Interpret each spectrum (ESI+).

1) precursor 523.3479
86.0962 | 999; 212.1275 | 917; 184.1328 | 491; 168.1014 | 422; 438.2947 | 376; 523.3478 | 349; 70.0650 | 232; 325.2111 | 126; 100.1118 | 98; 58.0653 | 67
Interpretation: Ion C27H47N4O6+, likely [M+H]+ of C27H46N4O6; structure open. Likely class: Peptidomimetics. Confidence 0.97. It comes off at 261 s.
Annotated peaks: m/z 58.0653 C3H8N+ | m/z 70.0650 C4H8N+ | m/z 86.0962 C5H12N+ | m/z 100.1118 C6H14N+ | m/z 168.1014 C9H14NO2+ | m/z 184.1328 C10H18NO2+ | m/z 212.1275 C11H18NO3+ | m/z 325.2111 C17H29N2O4+ (loss of C10H18N2O2) | m/z 438.2947 C23H40N3O5+ (loss of C4H7NO) | m/z 523.3478 C27H47N4O6+ (precursor)

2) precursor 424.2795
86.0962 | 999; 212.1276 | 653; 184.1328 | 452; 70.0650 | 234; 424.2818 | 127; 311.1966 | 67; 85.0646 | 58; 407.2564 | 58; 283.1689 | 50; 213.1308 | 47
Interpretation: Ion C22H38N3O5+, likely [M+H]+ of C22H37N3O5; structure open. Confidence 0.76. It comes off at 263 s.
Annotated peaks: m/z 70.0650 C4H8N+ | m/z 85.0646 C5H9O+ | m/z 86.0962 C5H12N+ | m/z 184.1328 C10H18NO2+ | m/z 212.1276 C11H18NO3+ | m/z 283.1689 C19H23O2+ (loss of C3H15N3O3) | m/z 311.1966 C16H27N2O4+ (loss of C6H11NO) | m/z 424.2818 C22H38N3O5+ (precursor)

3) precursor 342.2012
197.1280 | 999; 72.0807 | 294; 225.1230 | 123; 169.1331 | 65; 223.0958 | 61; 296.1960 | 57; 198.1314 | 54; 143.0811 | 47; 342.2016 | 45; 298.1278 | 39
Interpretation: Ion C16H28N3O5+, likely [M+H]+ of C16H27N3O5; structure open. Confidence 0.84. It comes off at 263 s.
Annotated peaks: m/z 72.0807 C4H10N+ | m/z 143.0811 C6H11N2O2+ (loss of C10H17NO3) | m/z 169.1331 C9H17N2O+ (loss of C7H11NO4) | m/z 197.1280 C10H17N2O2+ (loss of C6H11NO3) | m/z 223.0958 C12H15O4+ (loss of C4H13N3O) | m/z 225.1230 C11H17N2O3+ (loss of C5H11NO2) | m/z 296.1960 C15H26N3O3+ (loss of CH2O2) | m/z 342.2016 C16H28N3O5+ (precursor)

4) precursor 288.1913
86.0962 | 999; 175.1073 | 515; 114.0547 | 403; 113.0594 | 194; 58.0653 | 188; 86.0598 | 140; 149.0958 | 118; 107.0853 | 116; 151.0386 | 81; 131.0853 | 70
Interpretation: Best ion formula, uncertain: C13H26N3O4+. Likely class: Carboxylic acids and derivatives. Confidence 0.51. It comes off at 264 s.
Annotated peaks: m/z 58.0653 C3H8N+ | m/z 86.0598 C4H8NO+ | m/z 86.0962 C5H12N+ | m/z 107.0853 C8H11+ (loss of C5H15N3O4) | m/z 113.0594 C6H9O2+ (loss of C7H17N3O2) | m/z 114.0547 C5H8NO2+ (loss of C8H18N2O2) | m/z 131.0853 C10H11+ (loss of C3H15N3O4) | m/z 149.0958 C10H13O+ (loss of C3H13N3O3) | m/z 151.0386 C8H7O3+ (loss of C5H19N3O) | m/z 175.1073 C7H15N2O3+ (loss of C6H11NO)

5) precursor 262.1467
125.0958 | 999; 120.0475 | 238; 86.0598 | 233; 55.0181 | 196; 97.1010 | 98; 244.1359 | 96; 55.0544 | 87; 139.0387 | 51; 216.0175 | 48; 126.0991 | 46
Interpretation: Ion C12H24NO3S+, likely [M+H]+ of C12H23NO3S; structure open. Likely class: Fatty Acyls. Confidence 0.99. It comes off at 265 s.
Annotated peaks: m/z 55.0181 C3H3O+ | m/z 55.0544 C4H7+ | m/z 86.0598 C4H8NO+ (loss of C8H16O2S) | m/z 97.1010 C7H13+ (loss of C5H11NO3S) | m/z 120.0475 C4H10NOS+ (loss of C8H14O2) | m/z 125.0958 C8H13O+ (loss of C4H11NO2S) | m/z 139.0387 C7H7O3+ (loss of C5H17NS) | m/z 244.1359 C12H22NO2S+ (loss of H2O)

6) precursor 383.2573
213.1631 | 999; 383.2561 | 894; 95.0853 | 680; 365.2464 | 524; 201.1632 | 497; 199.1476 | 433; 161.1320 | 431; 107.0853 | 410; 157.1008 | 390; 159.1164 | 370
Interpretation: Best ion formula, uncertain: C25H35O3+. Confidence 0.81. It comes off at 266 s.
Annotated peaks: m/z 95.0853 C7H11+ | m/z 107.0853 C8H11+ | m/z 157.1008 C12H13+ | m/z 159.1164 C12H15+ | m/z 161.1320 C12H17+ | m/z 199.1476 C15H19+ (loss of C10H16O3) | m/z 201.1632 C15H21+ (loss of C10H14O3) | m/z 213.1631 C16H21+ (loss of C9H14O3) | m/z 365.2464 C25H33O2+ (loss of H2O) | m/z 383.2561 C25H35O3+ (precursor)

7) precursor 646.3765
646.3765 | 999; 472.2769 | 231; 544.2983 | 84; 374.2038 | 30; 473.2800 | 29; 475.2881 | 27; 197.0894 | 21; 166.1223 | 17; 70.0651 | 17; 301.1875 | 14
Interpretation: Ion C31H53N5NaO8+, likely [M+Na]+ of C31H53N5O8; structure open. Likely class: Peptidomimetics. Confidence 0.99. It comes off at 267 s.
Annotated peaks: m/z 70.0651 C4H8N+ | m/z 166.1223 C10H16NO+ | m/z 197.0894 C7H14N2NaO3+ | m/z 301.1875 C16H26N2NaO2+ | m/z 475.2881 C23H40N4NaO5+ (loss of C8H13NO3) | m/z 544.2983 C27H43N3NaO7+ (loss of C4H10N2O) | m/z 646.3765 C31H53N5NaO8+ (precursor)

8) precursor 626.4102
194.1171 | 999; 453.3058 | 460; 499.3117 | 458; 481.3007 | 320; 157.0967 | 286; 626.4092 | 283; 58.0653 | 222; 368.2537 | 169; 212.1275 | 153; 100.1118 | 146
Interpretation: Ion C31H56N5O8+, likely [M+H]+ of C31H55N5O8; structure open. Likely class: Peptidomimetics. Confidence 0.99. It comes off at 271 s.
Annotated peaks: m/z 58.0653 C3H8N+ | m/z 100.1118 C6H14N+ | m/z 157.0967 C7H13N2O2+ | m/z 194.1171 C11H16NO2+ | m/z 212.1275 C11H18NO3+ | m/z 368.2537 C19H34N3O4+ | m/z 453.3058 C23H41N4O5+ (loss of C8H15NO3) | m/z 481.3007 C24H41N4O6+ (loss of C7H15NO2) | m/z 499.3117 C24H43N4O7+ (loss of C7H13NO) | m/z 626.4092 C31H56N5O8+ (precursor)

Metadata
Source: Alternaria
MS platform: Q Exactive
Study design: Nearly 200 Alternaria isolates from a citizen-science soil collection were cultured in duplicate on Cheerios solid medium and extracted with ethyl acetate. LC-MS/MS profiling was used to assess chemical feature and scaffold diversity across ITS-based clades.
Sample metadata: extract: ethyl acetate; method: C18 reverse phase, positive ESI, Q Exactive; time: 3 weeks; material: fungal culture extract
Data set: Chemical and Genetic Fungal Diversity
